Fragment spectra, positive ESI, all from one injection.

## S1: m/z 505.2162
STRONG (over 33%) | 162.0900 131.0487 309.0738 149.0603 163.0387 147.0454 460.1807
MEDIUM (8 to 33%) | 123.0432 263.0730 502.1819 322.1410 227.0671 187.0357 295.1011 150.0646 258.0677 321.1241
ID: No confident match or formula. It comes off at 4.5 min.

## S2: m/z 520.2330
STRONG (over 33%) | 474.1913 [C28H28NO6+ loss of C2H6O] 520.2330 [C30H34NO7+ precursor] 320.1283 [C20H18NO3+] 428.1497
MEDIUM (8 to 33%) | 429.1562 [C26H23NO5+•] 475.1949 442.1653 [C27H24NO5+ loss of C3H10O2] 153.0544 [C8H9O3+] 321.1324 443.1673
WEAK (up to 8%) | 294.1107 [C18H16NO3+] 430.1591 282.1139 476.1935 351.1453 444.1771 167.0692 488.2055 350.1380 308.1295 270.1153 322.1397
ID: Likely formula C30H33NO7 ([M+H]+, ion C30H34NO7+). It comes off at 4.6 min.
Chance of each structure for C30H33NO7 [M+H]+: 0.11 CCOC1c2c(cc3c4c2CCc2c(OC)cc(O)c(c2-4)CN3C)OCC1c1cc(OC)c(O)c(OC)c1 (in silico) | 0.04 CCOCC1c2c(cc3c4c2CCc2c(OC)cc(O)c(c2-4)CN3)OCC1c1cc(OC)c(O)c(OC)c1 (in silico) | 0.85 not listed

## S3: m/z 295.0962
STRONG (over 33%) | 185.0595 [C12H9O2+ loss of C6H6O2] 295.0967 [C18H15O4+ precursor] 123.0436 [C7H7O2+ loss of C11H8O2] 186.0651 157.0635 [C11H9O+ loss of C7H6O3] 203.0838 [C16H11+ loss of C2H4O4] 231.0812
MEDIUM (8 to 33%) | 129.0674 249.0914 [C17H13O2+ loss of CH2O2] 202.0782 [C16H10+•] 173.0591 [C11H9O2+ loss of C7H6O2] 174.0655 107.0485 [C7H7O+ loss of C11H8O3] 277.0906 234.0679 [C16H10O2+•] 232.0870 280.0719 [C17H12O4+•] 175.0723 139.0557 161.0606 137.0583 [C8H9O2+ loss of C10H6O2] 179.0863
ID: Ion formula C18H15O4+; adduct and structure open. It comes off at 4.7 min.

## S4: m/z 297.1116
STRONG (over 33%) | 161.0589 [C10H9O2+ loss of C8H8O2] 123.0428 [C7H7O2+ loss of C11H10O2] 257.0810 [C15H13O4+ loss of C3H4] 243.0647 [C14H11O4+ loss of C4H6] 258.0876 [C15H14O4+•]
MEDIUM (8 to 33%) | 143.0487 [C10H7O+ loss of C8H10O3] 198.0669 [C13H10O2+•] 211.0758 [C14H11O2+ loss of C4H6O2] 131.0473 227.0695 [C14H11O3+ loss of C4H6O] 197.0593 [C13H9O2+ loss of C5H8O2] 215.0696 [C13H11O3+ loss of C5H6O] 226.0625 [C14H10O3+•] 221.0950 [C16H13O+ loss of C2H4O3] 115.0535 [C9H7+ loss of C9H10O4] 162.0631 241.0841 [C15H13O3+ loss of C3H4O] 240.0784 [C15H12O3+•] 187.0751 [C12H11O2+ loss of C6H6O2] 137.0586 [C8H9O2+ loss of C10H8O2] 141.0690 [C11H9+ loss of C7H8O4] 103.0537 [C8H7+ loss of C10H10O4]
ID: Ion formula C18H17O4+; adduct and structure open. It comes off at 5.1 min.

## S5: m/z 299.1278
STRONG (over 33%) | 257.0809 [C15H13O4+ loss of C3H6] 243.0646 [C14H11O4+ loss of C4H8] 258.0868 [C15H14O4+•] 299.1283 [C18H19O4+ precursor]
MEDIUM (8 to 33%) | 197.0588 [C13H9O2+ loss of C5H10O2] 198.0665 [C13H10O2+•] 227.0688 [C14H11O3+ loss of C4H8O] 226.0617 211.0740 [C14H11O2+ loss of C4H8O2] 215.0699 [C13H11O3+ loss of C5H8O] 221.0950 [C16H13O+ loss of C2H6O3] 241.0846 [C15H13O3+ loss of C3H6O] 240.0772 [C15H12O3+•] 161.0592 [C10H9O2+ loss of C8H10O2] 199.0742 [C13H11O2+ loss of C5H8O2] 242.0570 [C14H10O4+•] 193.1013 [C15H13+ loss of C3H6O4] 181.0644 [C13H9O+ loss of C5H10O3] 225.0552 229.0856 [C14H13O3+ loss of C4H6O] 210.0663 [C14H10O2+•] 239.1065 [C16H15O2+ loss of C2H4O2]
ID: Level 3: related to the [M+H]+ ion of Honokiol, C=CCc1ccc(O)c(-c2ccc(O)c(CC=C)c2)c1, with +O2 (+31.9898 Da). (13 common, 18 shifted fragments) So [M+H]+ of C18H18O4. The formula is firmer than the structure. It comes off at 5.2 min.

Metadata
Source given for the study: food metagenome
Mass spectrometer: maXis
Preparation in this study: Ethanol extraction of food; C18 reversed-phase UHPLC, Bruker maXis Impact QTOF, positive polarity LC-MS/MS.
Method: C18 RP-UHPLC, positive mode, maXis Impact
Material: Betel_nut_leaf
Extract: ethanol
Data set: GFOP - Food - Plate23 candy complex
Tags: Global FoodOmics, GFOP, food, candy, complex foods, metabolome
